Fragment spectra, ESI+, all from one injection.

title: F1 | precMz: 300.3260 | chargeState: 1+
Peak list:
1) 57.0706:19 = C4H9+
2) 62.0608:28 = C2H8NO+
3) 71.0859:10 = C5H11+
4) 79.1142:4
5) 85.1016:9 = C6H13+
6) 118.1229:10 = C6H16NO+
7) 175.1229:3
8) 226.2526:4 = C15H32N+ (loss of C4H10O)
9) 244.2633:47 = C15H34NO+ (loss of C4H8)
10) 282.2783:6
11) 300.3258:100 = precursor
ID: Ion C19H42NO+, likely [M+H]+ of C19H41NO; structure open. Likely class: Organonitrogen compounds. Estimated probability 0.95. RT = 5.5 min

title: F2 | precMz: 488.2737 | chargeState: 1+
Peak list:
1) 55.0548:9 = C4H7+
2) 57.0340:9 = C3H5O+
3) 57.0705:8 = C4H9+
4) 67.0548:6 = C5H7+
5) 69.0705:22 = C5H9+
6) 74.0968:13 = C4H12N+
7) 79.0547:4 = C6H7+
8) 81.0702:9 = C6H9+
9) 83.0862:14 = C6H11+
10) 93.0698:6 = C7H9+
11) 95.0858:10 = C7H11+
12) 97.1014:11 = C7H13+
13) 109.1010:5 = C8H13+
14) 120.9664:94
15) 121.1011:9 = C9H13+
16) 133.0655:4 = C9H9O+
17) 164.0084:58 = C2H8NNaO4P+
18) 195.0022:6
19) 222.0818:9
20) 325.2735:100 = C20H37O3+
21) 347.2574:5
22) 445.2329:35 = C20H39NaO7P+ (loss of C2H5N)
ID: Ion C22H44NNaO7P+, likely [M+Na]+ of C22H44NO7P; structure open. Likely class: Glycerophospholipids. Estimated probability 0.96. RT = 5.5 min

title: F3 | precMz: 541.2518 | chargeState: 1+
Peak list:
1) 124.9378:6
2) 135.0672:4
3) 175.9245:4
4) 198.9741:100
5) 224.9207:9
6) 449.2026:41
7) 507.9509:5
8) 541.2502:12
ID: No annotation. RT = 5.6 min

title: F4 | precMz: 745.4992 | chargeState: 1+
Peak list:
1) 57.0705:8 = C4H9+
2) 67.0545:4 = C5H7+
3) 71.0860:10 = C5H11+
4) 81.0701:4 = C6H9+
5) 83.0858:5 = C6H11+
6) 95.0853:6 = C7H11+
7) 150.9240:4
8) 195.0025:100 = C3H9NaO6P+
9) 224.1374:4
10) 224.9198:11
11) 364.2160:4
12) 551.5015:9 = C33H68NaO4+
ID: Ion C38H75NaO10P+, likely [M+Na]+ of C38H75O10P; structure open. Estimated probability 0.95. RT = 5.7 min

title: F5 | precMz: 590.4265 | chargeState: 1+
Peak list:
1) 57.0705:21 = C4H9+
2) 71.0862:46 = C5H11+
3) 85.1016:27 = C6H13+
4) 87.0446:12 = C4H7O2+
5) 89.0602:100
6) 91.0547:3
7) 93.0699:3
8) 107.0702:4
9) 119.0856:3
10) 121.0649:22 = C8H9O+
11) 133.0860:46
12) 135.0805:4 = C9H11O+
13) 147.0804:9 = C10H11O+
14) 149.0957:5 = C10H13O+
15) 163.1120:3
16) 165.0909:12 = C10H13O2+
17) 177.1121:10
18) 191.1075:3
19) 209.1168:4 = C12H17O3+
20) 247.2058:21 = C17H27O+
21) 291.2317:24 = C19H31O2+
22) 303.3346:3
ID: Ion C31H60NO9+, likely [M+NH4]+ of C31H56O9; structure open. Likely class: Phenol ethers. Estimated probability 0.98. RT = 5.8 min.
Candidates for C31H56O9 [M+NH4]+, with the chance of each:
  CCCCCCCCCc1ccc(OCCOCCOCCOCCOCCOCCOCCOCCO)cc1, p=0.42
  CCCCCCC(C)(C)c1ccc(OCCOCCOCCOCCOCCOCCOCCOCCO)cc1, p=0.07
  CCC(C)CCC(CC)c1ccc(OCCOCCOCCOCCOCCOCCOCCOCCO)cc1, p=0.03
  something else, p=0.48

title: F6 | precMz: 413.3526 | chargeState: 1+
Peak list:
1) 80.9483:1
2) 84.0811:1
3) 91.0548:1
4) 93.0703:3 = C7H9+
5) 103.0545:2
6) 121.0650:45 = C8H9O+
7) 218.0289:3
8) 218.0554:1
9) 293.2411:1
10) 293.2949:62 = C19H37N2+
11) 303.3188:1
12) 413.3526:100 = precursor
ID: Ion C27H45N2O+, likely [M+H]+ of C27H44N2O; structure open. Likely class: Phenols. Estimated probability 0.74. RT = 5.9 min

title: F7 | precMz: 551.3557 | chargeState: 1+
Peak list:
1) 55.0548:2 = C4H7+
2) 57.0706:12 = C4H9+
3) 67.0549:4 = C5H7+
4) 69.0705:6 = C5H9+
5) 71.0861:8 = C5H11+
6) 81.0704:9 = C6H9+
7) 83.0860:6 = C6H11+
8) 85.1016:5 = C6H13+
9) 95.0860:10 = C7H11+
10) 97.1015:4 = C7H13+
11) 109.1015:6 = C8H13+
12) 111.0416:2 = C4H8NaO2+
13) 111.1170:3 = C8H15+
14) 123.1170:3 = C9H15+
15) 127.0365:2 = C4H8NaO3+
16) 137.1324:2 = C10H17+
17) 171.0631:1 = C6H12NaO4+
18) 199.0941:3 = C8H16NaO4+
19) 217.9567:5
20) 287.1467:2 = C12H24NaO6+
21) 465.2462:5 = C23H38NaO8+ (loss of C6H14)
22) 551.3552:100 = precursor
ID: Ion C29H52NaO8+, likely [M+Na]+ of C29H52O8; structure open. Likely class: Benzene and substituted derivatives. Estimated probability 0.98. RT = 5.9 min.
Candidates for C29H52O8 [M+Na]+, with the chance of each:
  CCCCCCC(C)(C)c1ccc(OCCOCCOCCOCCOCCOCCOCCO)cc1, p=0.16
  something else, p=0.84

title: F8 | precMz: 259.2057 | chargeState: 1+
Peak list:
1) 91.0463:6
2) 97.0654:9 = C6H9O+
3) 97.1015:7 = C7H13+
4) 129.0181:7
5) 133.1013:14 = C10H13+
6) 147.0809:36 = C10H11O+
7) 147.1168:16 = C11H15+
8) 157.1010:20 = C12H13+
9) 161.0955:6 = C11H13O+ (loss of C7H14)
10) 170.1098:7
11) 171.1161:28 = C13H15+ (loss of C5H12O)
12) 173.1329:11 = C13H17+ (loss of C5H10O)
13) 175.1115:14 = C12H15O+ (loss of C6H12)
14) 184.1251:9
15) 185.1321:9 = C14H17+ (loss of C4H10O)
16) 189.1266:11
17) 199.1486:37 = C15H19+ (loss of C3H8O)
18) 203.1437:8 = C14H19O+ (loss of C4H8)
19) 217.1586:100 = C15H21O+ (loss of C3H6)
20) 224.9371:11
21) 255.1457:6
22) 259.2052:69 = precursor
ID: Composition C18H27O+; not identified further. Estimated probability 0.94. RT = 6.0 min

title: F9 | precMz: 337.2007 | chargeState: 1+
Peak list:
1) 55.0549:13 = C4H7+
2) 57.0342:15 = C3H5O+
3) 57.0706:21 = C4H9+
4) 67.0549:12 = C5H7+
5) 69.0341:14 = C4H5O+
6) 69.0706:19 = C5H9+
7) 73.0291:15 = C3H5O2+
8) 79.0548:23 = C6H7+
9) 81.0706:28 = C6H9+
10) 83.0859:12 = C6H11+
11) 85.0655:27 = C5H9O+
12) 93.0703:13 = C7H9+
13) 95.0858:11 = C7H11+
14) 109.0651:15 = C7H9O+
15) 111.0807:28 = C7H11O+
16) 127.0755:16 = C7H11O2+
17) 133.1011:26 = C10H13+
18) 149.0962:100 = C10H13O+
19) 153.0913:17 = C9H13O2+
20) 171.1015:13 = C9H15O3+
21) 218.0371:49
22) 303.3332:12
ID: Ion C19H29O5+, likely [M+H]+ of C19H28O5; structure open. Estimated probability 0.91. RT = 6.0 min

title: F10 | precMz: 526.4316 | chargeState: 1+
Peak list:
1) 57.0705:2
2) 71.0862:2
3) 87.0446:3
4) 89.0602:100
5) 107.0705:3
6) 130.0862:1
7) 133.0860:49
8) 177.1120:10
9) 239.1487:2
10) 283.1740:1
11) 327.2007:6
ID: Ion C27H60NO8+, likely [M+NH4]+ of C27H56O8; structure open. Likely class: Organooxygen compounds. Estimated probability 0.98. RT = 6.0 min.
Candidates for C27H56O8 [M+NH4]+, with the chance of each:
  CCCCCCCCCCCCCOCCOCCOCCOCCOCCOCCOCCO, p=0.19
  CCCCCCCCCCCC(C)OCCOCCOCCOCCOCCOCCOCCO (in silico), p=0.10
  something else, p=0.71

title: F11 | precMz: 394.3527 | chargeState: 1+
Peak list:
1) 57.0705:2
2) 71.0860:3
3) 74.0968:1
4) 76.0081:1
5) 85.1017:2
6) 87.0442:1
7) 89.0602:100
8) 107.0705:11 = C4H11O3+
9) 133.0860:39
10) 151.0964:5 = C6H15O4+
11) 177.1124:6
12) 195.1227:40 = C8H19O5+
13) 212.0679:1
ID: Ion C21H48NO5+, likely [M+NH4]+ of C21H44O5; structure open. Likely class: Organooxygen compounds. Estimated probability 0.98. RT = 6.1 min.
Candidates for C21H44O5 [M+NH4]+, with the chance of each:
  2-[2-[2-(2-tridecoxyethoxy)ethoxy]ethoxy]ethanol, CCCCCCCCCCCCCOCCOCCOCCOCCO, p=0.13
  2-[2-[2-(2-tridecan-7-yloxyethoxy)ethoxy]ethoxy]ethanol, CCCCCCC(CCCCCC)OCCOCCOCCOCCO, p=0.06
  CCCCCCCCCCCC(C)OCCOCCOCCOCCO (in silico), p=0.04
  something else, p=0.77

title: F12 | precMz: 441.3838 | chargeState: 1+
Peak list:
1) 55.0223:2
2) 90.9771:3
3) 91.0544:2
4) 93.0702:3 = C7H9+
5) 121.0649:46 = C8H9O+
6) 287.9115:2
7) 321.3261:67 = C21H41N2+
8) 324.1772:2
9) 441.3831:100 = precursor
ID: Composition C29H49N2O+; not identified further. Likely class: Phenols. Estimated probability 0.95. RT = 6.2 min

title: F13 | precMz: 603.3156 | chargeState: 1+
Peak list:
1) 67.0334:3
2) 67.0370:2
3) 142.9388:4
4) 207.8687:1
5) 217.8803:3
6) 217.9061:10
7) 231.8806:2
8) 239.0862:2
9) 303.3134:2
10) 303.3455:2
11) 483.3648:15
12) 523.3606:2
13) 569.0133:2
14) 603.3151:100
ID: Not annotated. RT = 6.4 min

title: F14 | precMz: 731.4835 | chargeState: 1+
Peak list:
1) 57.0706:14 = C4H9+
2) 69.0706:4 = C5H9+
3) 71.0860:7 = C5H11+
4) 81.0704:8 = C6H9+
5) 95.0860:11 = C7H11+
6) 109.1011:6 = C8H13+
7) 186.8408:5
8) 195.0030:100 = C3H9NaO6P+
9) 221.2415:14
10) 537.4877:11
11) 663.4634:6
12) 731.4908:5 = precursor
ID: Ion C37H73NaO10P+, likely [M+Na]+ of C37H73O10P; structure open. Likely class: Glycerophospholipids. Estimated probability 0.94. RT = 6.4 min

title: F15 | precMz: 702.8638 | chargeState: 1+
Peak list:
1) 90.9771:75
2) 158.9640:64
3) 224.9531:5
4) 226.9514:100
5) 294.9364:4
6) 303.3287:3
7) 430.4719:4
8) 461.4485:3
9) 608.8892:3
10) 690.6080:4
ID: Unknown. RT = 6.4 min

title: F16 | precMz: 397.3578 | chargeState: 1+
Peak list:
1) 68.0950:1
2) 105.0702:30 = C8H9+
3) 231.1426:1
4) 293.2947:4 = C19H37N2+
5) 303.3132:2
6) 303.3468:3
7) 397.3568:100 = precursor
ID: Composition C27H45N2+; not identified further. Estimated probability 0.99. RT = 6.5 min

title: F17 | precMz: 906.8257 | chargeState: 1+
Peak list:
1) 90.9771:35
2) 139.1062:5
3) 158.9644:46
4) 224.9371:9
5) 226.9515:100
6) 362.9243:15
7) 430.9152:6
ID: Unknown. RT = 6.6 min

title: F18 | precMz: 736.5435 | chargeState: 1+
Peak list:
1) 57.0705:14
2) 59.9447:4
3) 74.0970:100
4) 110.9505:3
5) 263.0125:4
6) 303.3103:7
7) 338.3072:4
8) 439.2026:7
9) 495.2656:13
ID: Unknown. RT = 6.9 min

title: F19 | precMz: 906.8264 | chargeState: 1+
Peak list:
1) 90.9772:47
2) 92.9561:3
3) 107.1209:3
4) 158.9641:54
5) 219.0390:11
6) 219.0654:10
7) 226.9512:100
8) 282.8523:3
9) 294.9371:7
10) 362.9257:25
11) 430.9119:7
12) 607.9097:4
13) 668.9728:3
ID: No annotation. RT = 7.3 min

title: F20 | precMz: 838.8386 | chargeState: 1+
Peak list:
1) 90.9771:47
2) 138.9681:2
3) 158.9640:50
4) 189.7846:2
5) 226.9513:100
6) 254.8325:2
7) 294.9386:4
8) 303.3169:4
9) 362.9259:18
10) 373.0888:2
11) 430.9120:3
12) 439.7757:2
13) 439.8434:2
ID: No annotation. RT = 7.3 min

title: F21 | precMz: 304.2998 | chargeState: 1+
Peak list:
1) 57.0705:9 = C4H9+
2) 74.0969:3 = C4H12N+
3) 80.0501:48 = C5H6N+
4) 87.9830:3
5) 98.0831:3
6) 111.9563:3
7) 304.3000:100 = precursor
ID: Composition C21H38N+; not identified further. Likely class: Pyridines and derivatives. Estimated probability 1.00. RT = 7.4 min

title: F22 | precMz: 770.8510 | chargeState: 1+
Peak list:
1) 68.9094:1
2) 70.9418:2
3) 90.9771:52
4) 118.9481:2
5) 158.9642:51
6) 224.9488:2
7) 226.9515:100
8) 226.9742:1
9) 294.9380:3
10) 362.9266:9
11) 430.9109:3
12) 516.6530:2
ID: Unassigned. RT = 7.5 min

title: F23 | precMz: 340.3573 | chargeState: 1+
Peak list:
1) 57.0704:11 = C4H9+
2) 74.0606:5 = C3H8NO+
3) 88.0762:15 = C4H10NO+
4) 102.0918:8 = C5H12NO+
5) 130.0647:3
6) 209.7713:3
7) 224.9337:4
8) 328.3597:3
9) 340.3567:100 = precursor
ID: Ion C22H46NO+, likely [M+H]+ of C22H45NO; structure open. Estimated probability 0.95. RT = 7.5 min.
Candidates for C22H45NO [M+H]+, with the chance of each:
  Docosanamide, CCCCCCCCCCCCCCCCCCCCCC(N)=O, p=0.10
  4-octadecylmorpholine, CCCCCCCCCCCCCCCCCCN1CCOCC1, p=0.07
  something else, p=0.83

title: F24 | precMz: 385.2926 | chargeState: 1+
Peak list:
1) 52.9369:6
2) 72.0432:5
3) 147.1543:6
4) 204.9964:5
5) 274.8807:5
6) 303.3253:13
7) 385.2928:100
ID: Unknown. RT = 7.6 min

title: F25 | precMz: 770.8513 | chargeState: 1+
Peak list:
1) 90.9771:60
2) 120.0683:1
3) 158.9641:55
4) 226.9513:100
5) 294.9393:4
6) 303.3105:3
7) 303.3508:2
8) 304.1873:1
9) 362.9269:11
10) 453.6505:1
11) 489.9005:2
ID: No annotation. RT = 7.6 min

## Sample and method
Species: Escherichia coli
Acquired on: Q Exactive HF
Preparation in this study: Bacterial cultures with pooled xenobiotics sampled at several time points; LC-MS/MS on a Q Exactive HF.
Sample metadata: method: Q Exactive HF; time: time point 7
Title: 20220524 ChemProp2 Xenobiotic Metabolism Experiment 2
